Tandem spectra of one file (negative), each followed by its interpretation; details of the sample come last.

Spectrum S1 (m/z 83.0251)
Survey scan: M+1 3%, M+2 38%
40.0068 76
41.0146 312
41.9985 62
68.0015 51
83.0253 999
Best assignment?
C3H3N2O-; most likely C3H4N2O as [M-H]-. No structure assigned. Eluted at 3.4 min. CE 77.
Candidates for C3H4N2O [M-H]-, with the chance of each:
- N-cyanoacetamide, CC(=O)NC#N 43%
- not listed 57%

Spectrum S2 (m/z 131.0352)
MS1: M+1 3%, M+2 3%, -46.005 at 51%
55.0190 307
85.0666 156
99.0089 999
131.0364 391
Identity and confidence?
Ion formula C5H7O4-; adduct and structure open. Eluted at 3.4 min. CE 77.

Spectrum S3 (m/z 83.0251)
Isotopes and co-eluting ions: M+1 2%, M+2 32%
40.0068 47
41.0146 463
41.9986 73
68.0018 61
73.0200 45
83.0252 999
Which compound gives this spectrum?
C3H3N2O-; most likely C3H4N2O as [M-H]-. No structure assigned. Eluted at 3.3 min. CE 77.
Candidates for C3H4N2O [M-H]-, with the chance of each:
- N-cyanoacetamide, CC(=O)NC#N 43%
- not listed 57%

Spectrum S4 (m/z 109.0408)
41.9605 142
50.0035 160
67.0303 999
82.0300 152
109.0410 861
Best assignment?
C5H5N2O-; most likely C5H6N2O as [M-H]-. No structure assigned. Eluted at 3.5 min. CE 77.
Candidates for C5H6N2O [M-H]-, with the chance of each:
- N-[(Z)-2-cyanoethenyl]acetamide, CC(=O)NC=CC#N 36%
- N-(1-cyanoethenyl)acetamide, C=C(C#N)NC(C)=O 12%
- 1-Acetylimidazole, CC(=O)n1ccnc1 4%
- not listed 48%

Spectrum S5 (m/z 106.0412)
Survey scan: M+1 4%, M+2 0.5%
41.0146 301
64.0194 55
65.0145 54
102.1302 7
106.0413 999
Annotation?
C5H4N3-; most likely C5H5N3 as [M-H]-. No structure assigned. Eluted at 3.4 min. CE 77.
Candidates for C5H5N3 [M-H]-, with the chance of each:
- 5-ethynyl-1H-imidazol-2-amine, C#Cc1cnc(N)[nH]1 11%
- CC(CC#N)=NC#N (in silico) 4%
- not listed 85%

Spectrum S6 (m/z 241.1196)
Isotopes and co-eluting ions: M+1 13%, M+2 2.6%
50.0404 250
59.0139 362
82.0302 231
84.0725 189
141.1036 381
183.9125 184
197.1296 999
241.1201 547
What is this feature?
C11H17N2O4-; most likely C11H18N2O4 as [M-H]-. No structure assigned. Eluted at 3.5 min. CE 77.
Candidates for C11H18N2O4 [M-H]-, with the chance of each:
- Pyroglutamylleucine, CC(C)CC(NC(=O)C1CCC(=O)N1)C(=O)O 18%
- PyroglutamylIsoleucine, CCC(C)C(NC(=O)C1CCC(=O)N1)C(=O)O 10%
- not listed 72%

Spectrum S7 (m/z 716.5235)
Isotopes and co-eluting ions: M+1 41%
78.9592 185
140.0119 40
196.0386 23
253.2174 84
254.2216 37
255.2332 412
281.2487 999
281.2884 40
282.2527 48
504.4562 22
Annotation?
phosphatidylethanolamine; PE 16:0_18:1; C39H76NO8P; [M-H]-. Eluted at 3.3 min. CE 77.

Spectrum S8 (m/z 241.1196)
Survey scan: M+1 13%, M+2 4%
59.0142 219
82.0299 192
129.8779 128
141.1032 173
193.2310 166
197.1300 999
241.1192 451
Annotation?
C11H17N2O4-; most likely C11H18N2O4 as [M-H]-. No structure assigned. Eluted at 3.4 min. CE 77.
Candidates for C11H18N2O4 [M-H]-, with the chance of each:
- Pyroglutamylleucine, CC(C)CC(NC(=O)C1CCC(=O)N1)C(=O)O 18%
- PyroglutamylIsoleucine, CCC(C)C(NC(=O)C1CCC(=O)N1)C(=O)O 10%
- not listed 72%

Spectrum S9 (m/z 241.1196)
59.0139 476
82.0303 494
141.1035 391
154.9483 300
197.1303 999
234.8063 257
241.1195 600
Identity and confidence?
C11H17N2O4-; most likely C11H18N2O4 as [M-H]-. No structure assigned. Eluted at 3.3 min. CE 77.
Candidates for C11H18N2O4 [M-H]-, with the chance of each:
- Pyroglutamylleucine, CC(C)CC(NC(=O)C1CCC(=O)N1)C(=O)O 18%
- PyroglutamylIsoleucine, CCC(C)C(NC(=O)C1CCC(=O)N1)C(=O)O 10%
- not listed 72%

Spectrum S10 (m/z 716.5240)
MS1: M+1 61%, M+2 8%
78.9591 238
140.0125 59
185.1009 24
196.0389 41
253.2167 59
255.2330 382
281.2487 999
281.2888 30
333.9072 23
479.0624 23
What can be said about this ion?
Level 3: PE 16:0_18:1 | C39H76NO8P | [M-H]-. Eluted at 3.5 min. CE 77.

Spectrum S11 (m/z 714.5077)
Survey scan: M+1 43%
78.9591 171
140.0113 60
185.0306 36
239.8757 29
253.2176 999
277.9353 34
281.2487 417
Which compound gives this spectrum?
phosphatidylethanolamine; PE 16:1_18:1; C39H74NO8P; [M-H]-. Eluted at 3.3 min. CE 77.

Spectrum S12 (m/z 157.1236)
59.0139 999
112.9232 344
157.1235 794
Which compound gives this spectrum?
C9H17O2-; most likely C9H18O2 as [M-H]-. No structure assigned. Eluted at 3.3 min. CE 77.
Candidates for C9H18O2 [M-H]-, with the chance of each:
- 3-ethyl-3,4-dimethylpentanoic acid, CCC(C)(CC(=O)O)C(C)C 4%
- 3,5,5-trimethyl-hexanoic acid, CC(CC(=O)O)CC(C)(C)C 4%
- Heptyl acetate, CCCCCCCOC(C)=O 4%
- not listed 88%

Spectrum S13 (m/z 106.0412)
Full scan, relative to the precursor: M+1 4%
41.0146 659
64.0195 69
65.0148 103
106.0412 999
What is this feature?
C5H4N3-; most likely C5H5N3 as [M-H]-. No structure assigned. Eluted at 3.4 min. CE 77.
Candidates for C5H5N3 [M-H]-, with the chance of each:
- 5-ethynyl-1H-imidazol-2-amine, C#Cc1cnc(N)[nH]1 11%
- CC(CC#N)=NC#N (in silico) 4%
- not listed 85%

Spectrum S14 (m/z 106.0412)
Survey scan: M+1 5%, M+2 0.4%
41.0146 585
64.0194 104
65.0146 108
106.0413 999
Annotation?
Ion formula C5H4N3-; adduct and structure open. Eluted at 3.3 min. CE 77.

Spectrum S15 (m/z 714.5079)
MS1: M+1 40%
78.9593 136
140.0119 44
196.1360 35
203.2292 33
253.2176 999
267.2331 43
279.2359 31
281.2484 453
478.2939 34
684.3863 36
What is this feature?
Fragments are those of a phosphatidylethanolamine. Mass fits PE 16:1_18:1, C39H74NO8P, as [M-H]-. Eluted at 3.4 min. CE 77.

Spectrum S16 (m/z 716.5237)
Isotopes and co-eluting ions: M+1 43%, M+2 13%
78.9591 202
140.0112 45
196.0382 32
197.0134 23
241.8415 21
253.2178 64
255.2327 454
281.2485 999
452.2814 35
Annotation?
[M-H]- of PE 16:0_18:1, C39H76NO8P (rule-based lipid annotation). Chain lengths come from the fragments; sn-positions and double-bond positions are open. Eluted at 3.3 min. CE 77.

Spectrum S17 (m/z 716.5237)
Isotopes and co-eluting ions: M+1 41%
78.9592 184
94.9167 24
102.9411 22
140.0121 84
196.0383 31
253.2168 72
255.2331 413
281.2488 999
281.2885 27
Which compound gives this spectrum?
phosphatidylethanolamine; PE 16:0_18:1; C39H76NO8P; [M-H]-. Eluted at 3.4 min. CE 77.

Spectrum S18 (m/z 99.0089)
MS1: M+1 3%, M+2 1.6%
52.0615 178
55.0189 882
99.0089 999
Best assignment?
C4H3O3-; most likely C4H4O3 as [M-H]-. No structure assigned. Eluted at 3.4 min. CE 77.
Candidates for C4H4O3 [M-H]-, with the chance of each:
- Succinic anhydride, O=C1CCC(=O)O1 15%
- not listed 85%

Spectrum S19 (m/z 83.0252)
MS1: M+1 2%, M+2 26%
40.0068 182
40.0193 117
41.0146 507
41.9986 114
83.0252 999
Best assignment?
Ion formula C3H3N2O-; adduct and structure open. Eluted at 3.4 min. CE 77.

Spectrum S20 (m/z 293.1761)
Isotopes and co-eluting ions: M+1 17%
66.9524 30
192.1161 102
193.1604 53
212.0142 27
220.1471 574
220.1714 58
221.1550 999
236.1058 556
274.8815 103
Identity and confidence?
Formula only (level 4): C15H22O2, [M+CH3COO]-. Eluted at 3.5 min. CE 77.

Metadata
Mass spectrometer: Thermo Orbitrap Exploris 240
Run type: pooled QC
This injection: material: Bacterial cells
Data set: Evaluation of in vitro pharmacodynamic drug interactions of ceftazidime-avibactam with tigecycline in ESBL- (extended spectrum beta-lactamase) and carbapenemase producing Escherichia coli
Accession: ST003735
